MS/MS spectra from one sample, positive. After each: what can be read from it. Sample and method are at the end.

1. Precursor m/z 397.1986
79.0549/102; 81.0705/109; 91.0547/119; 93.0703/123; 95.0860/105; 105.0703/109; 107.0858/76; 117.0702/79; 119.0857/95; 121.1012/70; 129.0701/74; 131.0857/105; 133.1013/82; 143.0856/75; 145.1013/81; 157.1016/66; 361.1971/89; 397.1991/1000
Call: The ion is C22H30NaO5+. Another ion of the same compound would help confirm this. Confidence 0.91. Observed at 576 s.
Assigned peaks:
79.0549 = C6H7+
81.0705 = C6H9+
91.0547 = C7H7+
93.0703 = C7H9+
95.0860 = C7H11+
105.0703 = C8H9+
107.0858 = C8H11+
117.0702 = C9H9+
119.0857 = C9H11+
121.1012 = C9H13+
129.0701 = C10H9+
131.0857 = C10H11+
133.1013 = C10H13+
143.0856 = C11H11+
145.1013 = C11H13+
157.1016 = C12H13+
397.1991 = C22H30NaO5+ (precursor)

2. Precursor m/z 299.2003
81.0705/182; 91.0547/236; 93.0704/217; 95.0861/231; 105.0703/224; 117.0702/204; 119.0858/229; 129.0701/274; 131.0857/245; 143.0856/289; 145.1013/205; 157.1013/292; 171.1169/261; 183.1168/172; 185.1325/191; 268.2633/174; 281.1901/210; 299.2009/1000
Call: The ion is C20H27O2+. Confidence 1.00. Observed at 580 s.
Assigned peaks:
81.0705 = C6H9+
91.0547 = C7H7+
93.0704 = C7H9+
95.0861 = C7H11+
105.0703 = C8H9+
117.0702 = C9H9+
119.0858 = C9H11+
129.0701 = C10H9+
131.0857 = C10H11+
143.0856 = C11H11+
145.1013 = C11H13+
157.1013 = C12H13+
171.1169 = C13H15+
183.1168 = C14H15+
185.1325 = C14H17+
281.1901 = C20H25O+ (loss of H2O)
299.2009 = C20H27O2+ (precursor)

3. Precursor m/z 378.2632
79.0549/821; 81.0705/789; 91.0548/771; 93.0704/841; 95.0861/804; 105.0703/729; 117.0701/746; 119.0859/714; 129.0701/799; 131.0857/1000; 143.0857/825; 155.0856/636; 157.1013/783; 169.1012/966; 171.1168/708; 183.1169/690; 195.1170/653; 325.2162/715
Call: Likely formula C22H32O4 ([M+NH4]+, ion C22H36NO4+). Confidence 0.94. Observed at 582 s.
Structure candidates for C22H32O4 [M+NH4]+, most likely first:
Iloprost, CC#CCC(C)C(O)C=CC1C(O)CC2CC(=CCCCC(=O)O)CC21: 0.47
not listed: 0.53
Assigned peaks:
79.0549 = C6H7+
81.0705 = C6H9+
91.0548 = C7H7+
93.0704 = C7H9+
95.0861 = C7H11+
105.0703 = C8H9+
117.0701 = C9H9+
119.0859 = C9H11+
129.0701 = C10H9+
131.0857 = C10H11+
143.0857 = C11H11+
155.0856 = C12H11+
157.1013 = C12H13+
169.1012 = C13H13+
171.1168 = C13H15+
183.1169 = C14H15+
195.1170 = C15H15+
325.2162 = C22H29O2+ (loss of 2 H2O + NH3)

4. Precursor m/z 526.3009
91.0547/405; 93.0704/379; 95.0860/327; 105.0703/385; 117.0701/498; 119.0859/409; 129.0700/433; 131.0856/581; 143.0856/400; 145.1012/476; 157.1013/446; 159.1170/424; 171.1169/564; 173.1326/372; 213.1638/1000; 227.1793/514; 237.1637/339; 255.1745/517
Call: Likely formula C27H40O9 ([M+NH4]+, ion C27H44NO9+). Confidence 0.79. Observed at 582 s.
Assigned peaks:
91.0547 = C7H7+
93.0704 = C7H9+
95.0860 = C7H11+
105.0703 = C8H9+
117.0701 = C9H9+
119.0859 = C9H11+
129.0700 = C10H9+
131.0856 = C10H11+
143.0856 = C11H11+
145.1012 = C11H13+
157.1013 = C12H13+
159.1170 = C12H15+
171.1169 = C13H15+
173.1326 = C13H17+
213.1638 = C16H21+
227.1793 = C17H23+
237.1637 = C18H21+
255.1745 = C18H23O+

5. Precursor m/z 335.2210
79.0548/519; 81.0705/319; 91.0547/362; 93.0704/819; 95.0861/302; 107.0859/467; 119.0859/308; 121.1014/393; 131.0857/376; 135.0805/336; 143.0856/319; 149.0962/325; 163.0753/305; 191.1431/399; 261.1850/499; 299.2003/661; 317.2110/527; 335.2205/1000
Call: The ion is C20H31O4+. Confidence 1.00. Observed at 583 s.
Structure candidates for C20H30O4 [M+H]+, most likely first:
CC(C)C1(O)C=C2C(=O)CC3C(C)(C(=O)O)CCCC3(C)C2CC1: 0.07
bicyclo-PGE2, CCCCC1C(=O)CCC2C(CC=CCCCC(=O)O)C(=O)CC12: 0.07
not listed: 0.86
Assigned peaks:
79.0548 = C6H7+
81.0705 = C6H9+
91.0547 = C7H7+
93.0704 = C7H9+
95.0861 = C7H11+
107.0859 = C8H11+
119.0859 = C9H11+
121.1014 = C9H13+
131.0857 = C10H11+
135.0805 = C9H11O+
143.0856 = C11H11+
149.0962 = C10H13O+
163.0753 = C10H11O2+
191.1431 = C13H19O+
261.1850 = C17H25O2+ (loss of C3H6O2)
299.2003 = C20H27O2+ (loss of 2 H2O)
317.2110 = C20H29O3+ (loss of H2O)
335.2205 = C20H31O4+ (precursor)

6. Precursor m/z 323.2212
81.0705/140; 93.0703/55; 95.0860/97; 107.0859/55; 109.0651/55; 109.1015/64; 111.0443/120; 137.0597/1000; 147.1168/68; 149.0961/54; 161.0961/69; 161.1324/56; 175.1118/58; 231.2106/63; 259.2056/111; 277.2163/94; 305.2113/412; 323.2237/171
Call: Likely formula C19H30O4 ([M+H]+, ion C19H31O4+). Confidence 0.76. Observed at 584 s.
Assigned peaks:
81.0705 = C6H9+
93.0703 = C7H9+
95.0860 = C7H11+
107.0859 = C8H11+
109.0651 = C7H9O+
109.1015 = C8H13+
111.0443 = C6H7O2+
137.0597 = C8H9O2+
147.1168 = C11H15+
149.0961 = C10H13O+
161.0961 = C11H13O+
161.1324 = C12H17+
175.1118 = C12H15O+
231.2106 = C17H27+ (loss of C2H4O4)
259.2056 = C18H27O+ (loss of CH2O2 + H2O)
277.2163 = C18H29O2+ (loss of CH2O2)
305.2113 = C19H29O3+ (loss of H2O)
323.2237 = C19H31O4+ (precursor)

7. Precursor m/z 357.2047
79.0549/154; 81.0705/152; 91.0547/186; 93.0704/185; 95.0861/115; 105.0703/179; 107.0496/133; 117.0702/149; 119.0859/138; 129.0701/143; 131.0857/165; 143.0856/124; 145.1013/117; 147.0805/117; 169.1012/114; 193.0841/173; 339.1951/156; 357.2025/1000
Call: The ion is C20H30NaO4+. Another ion of the same compound would help confirm this. Confidence 0.93. Observed at 584 s.
Assigned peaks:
79.0549 = C6H7+
81.0705 = C6H9+
91.0547 = C7H7+
93.0704 = C7H9+
95.0861 = C7H11+
105.0703 = C8H9+
107.0496 = C7H7O+
117.0702 = C9H9+
119.0859 = C9H11+
129.0701 = C10H9+
131.0857 = C10H11+
143.0856 = C11H11+
145.1013 = C11H13+
147.0805 = C10H11O+
169.1012 = C13H13+
193.0841 = C9H14NaO3+
357.2025 = C20H30NaO4+ (precursor)

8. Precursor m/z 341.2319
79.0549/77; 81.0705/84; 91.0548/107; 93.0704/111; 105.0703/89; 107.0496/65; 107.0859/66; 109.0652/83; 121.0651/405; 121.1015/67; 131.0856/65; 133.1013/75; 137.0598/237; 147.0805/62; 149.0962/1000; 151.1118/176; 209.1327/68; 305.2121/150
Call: The ion is C19H33O5+. Confidence 1.00. Observed at 584 s.
Assigned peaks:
79.0549 = C6H7+
81.0705 = C6H9+
91.0548 = C7H7+
93.0704 = C7H9+
105.0703 = C8H9+
107.0496 = C7H7O+
107.0859 = C8H11+
109.0652 = C7H9O+
121.0651 = C8H9O+
121.1015 = C9H13+
131.0856 = C10H11+
133.1013 = C10H13+
137.0598 = C8H9O2+
147.0805 = C10H11O+
149.0962 = C10H13O+
151.1118 = C10H15O+
209.1327 = C16H17+
305.2121 = C19H29O3+ (loss of 2 H2O)

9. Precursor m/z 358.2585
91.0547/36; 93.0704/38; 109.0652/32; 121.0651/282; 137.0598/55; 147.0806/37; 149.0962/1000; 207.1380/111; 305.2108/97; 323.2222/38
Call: Formula only (level 4): ion C19H36NO5+; adduct uncertain. Observed at 585 s.
Assigned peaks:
121.0651 = C8H9O+
137.0598 = C8H9O2+
149.0962 = C10H13O+
305.2108 = C19H29O3+ (loss of 2 H2O + NH3)

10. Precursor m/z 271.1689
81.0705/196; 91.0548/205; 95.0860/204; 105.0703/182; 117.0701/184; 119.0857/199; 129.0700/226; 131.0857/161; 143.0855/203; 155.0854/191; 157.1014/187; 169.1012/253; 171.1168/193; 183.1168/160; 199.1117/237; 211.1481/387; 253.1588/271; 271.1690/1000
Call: The ion is C18H23O2+. Confidence 1.00. Observed at 587 s.
Assigned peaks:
81.0705 = C6H9+
91.0548 = C7H7+
95.0860 = C7H11+
105.0703 = C8H9+
117.0701 = C9H9+
119.0857 = C9H11+
129.0700 = C10H9+
131.0857 = C10H11+
143.0855 = C11H11+
155.0854 = C12H11+
157.1014 = C12H13+
169.1012 = C13H13+
171.1168 = C13H15+
183.1168 = C14H15+ (loss of C4H8O2)
199.1117 = C14H15O+ (loss of C4H8O)
211.1481 = C16H19+ (loss of C2H4O2)
253.1588 = C18H21O+ (loss of H2O)
271.1690 = C18H23O2+ (precursor)

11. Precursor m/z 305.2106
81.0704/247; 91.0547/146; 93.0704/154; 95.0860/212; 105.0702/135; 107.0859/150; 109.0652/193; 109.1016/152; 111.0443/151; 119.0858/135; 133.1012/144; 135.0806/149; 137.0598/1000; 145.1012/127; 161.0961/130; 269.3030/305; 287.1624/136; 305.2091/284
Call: The ion is C19H29O3+. Confidence 0.98. Observed at 589 s.
Assigned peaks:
81.0704 = C6H9+
91.0547 = C7H7+
93.0704 = C7H9+
95.0860 = C7H11+
105.0702 = C8H9+
107.0859 = C8H11+
109.0652 = C7H9O+
109.1016 = C8H13+
111.0443 = C6H7O2+
119.0858 = C9H11+
133.1012 = C10H13+
135.0806 = C9H11O+
137.0598 = C8H9O2+
145.1012 = C11H13+
161.0961 = C11H13O+
305.2091 = C19H29O3+ (precursor)

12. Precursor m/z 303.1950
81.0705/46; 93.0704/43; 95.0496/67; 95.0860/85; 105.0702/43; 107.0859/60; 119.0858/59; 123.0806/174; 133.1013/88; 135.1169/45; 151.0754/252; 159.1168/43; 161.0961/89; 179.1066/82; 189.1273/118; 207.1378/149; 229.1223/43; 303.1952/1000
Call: The ion is C19H27O3+. Confidence 1.00. Observed at 592 s.
Assigned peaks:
81.0705 = C6H9+
93.0704 = C7H9+
95.0496 = C6H7O+
95.0860 = C7H11+
105.0702 = C8H9+
107.0859 = C8H11+
119.0858 = C9H11+
123.0806 = C8H11O+
133.1013 = C10H13+
135.1169 = C10H15+
151.0754 = C9H11O2+
159.1168 = C12H15+
161.0961 = C11H13O+
179.1066 = C11H15O2+
189.1273 = C13H17O+
207.1378 = C13H19O2+ (loss of C6H8O)
229.1223 = C15H17O2+ (loss of C4H10O)
303.1952 = C19H27O3+ (precursor)

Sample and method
Organism listed for the study: Lingulodinium
Instrument: Q Exactive
Study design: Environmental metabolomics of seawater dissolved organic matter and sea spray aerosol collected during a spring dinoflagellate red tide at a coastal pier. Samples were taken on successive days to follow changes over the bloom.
Preparation in this study: PPL solid-phase extraction of seawater DOM and sea spray aerosol samples; untargeted LC-MS/MS on a Q Exactive in positive mode.
Method: positive mode
Setting: coastal pier, red tide bloom
Material: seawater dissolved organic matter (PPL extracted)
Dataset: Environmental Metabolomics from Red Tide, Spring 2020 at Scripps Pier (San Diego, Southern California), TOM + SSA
